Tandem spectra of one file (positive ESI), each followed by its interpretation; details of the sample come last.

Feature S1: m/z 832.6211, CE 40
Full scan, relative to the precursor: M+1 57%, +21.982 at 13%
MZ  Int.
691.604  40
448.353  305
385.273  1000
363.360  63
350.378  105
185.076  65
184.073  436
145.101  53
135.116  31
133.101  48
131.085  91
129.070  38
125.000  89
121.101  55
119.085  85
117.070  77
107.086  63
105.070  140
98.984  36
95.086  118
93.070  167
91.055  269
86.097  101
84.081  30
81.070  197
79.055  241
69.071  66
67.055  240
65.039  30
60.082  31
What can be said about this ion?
Composition C49H87NO7P+; not identified further. Estimated probability 0.97. Eluted at 830 s.
Annotated peaks: 67.055: C5H7+; 69.071: C5H9+; 79.055: C6H7+; 81.070: C6H9+; 86.097: C5H12N+; 91.055: C7H7+; 93.070: C7H9+; 95.086: C7H11+; 105.070: C8H9+; 107.086: C8H11+; 117.070: C9H9+; 119.085: C9H11+; 121.101: C9H13+; 125.000: C2H6O4P+; 131.085: C10H11+; 133.101: C10H13+; 145.101: C11H13+; 184.073: C5H15NO4P+; 350.378: C24H48N+

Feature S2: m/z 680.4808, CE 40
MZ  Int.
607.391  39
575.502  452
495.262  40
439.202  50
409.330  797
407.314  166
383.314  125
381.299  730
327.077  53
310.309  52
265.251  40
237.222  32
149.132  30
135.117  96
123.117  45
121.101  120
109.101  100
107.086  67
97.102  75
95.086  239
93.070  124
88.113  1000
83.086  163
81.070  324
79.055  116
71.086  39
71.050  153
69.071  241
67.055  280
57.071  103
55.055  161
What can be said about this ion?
Composition C42H67NO4P+; not identified further. This ion alone may not settle the call. Estimated probability 0.94. Eluted at 831 s.
Annotated peaks: 55.055: C4H7+; 57.071: C4H9+; 67.055: C5H7+; 69.071: C5H9+; 71.050: C4H7O+; 79.055: C6H7+; 81.070: C6H9+; 83.086: C6H11+; 93.070: C7H9+; 95.086: C7H11+; 97.102: C7H13+; 107.086: C8H11+; 109.101: C8H13+; 121.101: C9H13+; 123.117: C9H15+; 135.117: C10H15+; 327.077: C18H16O4P+; 439.202: C26H32O4P+

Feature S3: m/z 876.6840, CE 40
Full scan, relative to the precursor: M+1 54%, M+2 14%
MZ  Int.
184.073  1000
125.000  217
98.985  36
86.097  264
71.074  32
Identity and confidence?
Level 3: PC O-44:6 | C52H94NO7P | [M+H]+. Eluted at 831 s.
Annotated peaks: 86.097: C5H12N+; 125.000: C2H6O4P+; 184.073: C5H15NO4P+

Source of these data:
Organism: Mus musculus
Instrument: Thermo Q Exactive Plus Orbitrap
Study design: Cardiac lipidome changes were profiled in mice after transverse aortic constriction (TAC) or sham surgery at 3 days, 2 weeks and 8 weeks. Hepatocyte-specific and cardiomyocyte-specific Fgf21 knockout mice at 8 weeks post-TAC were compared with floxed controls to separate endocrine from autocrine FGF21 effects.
Treatment: sham surgery (control)
Method: positive ion mode, reversed phase C18
Genotype: Fgf21 floxed control (wild type)
Material: heart
Time: 3 days post-surgery
Dataset: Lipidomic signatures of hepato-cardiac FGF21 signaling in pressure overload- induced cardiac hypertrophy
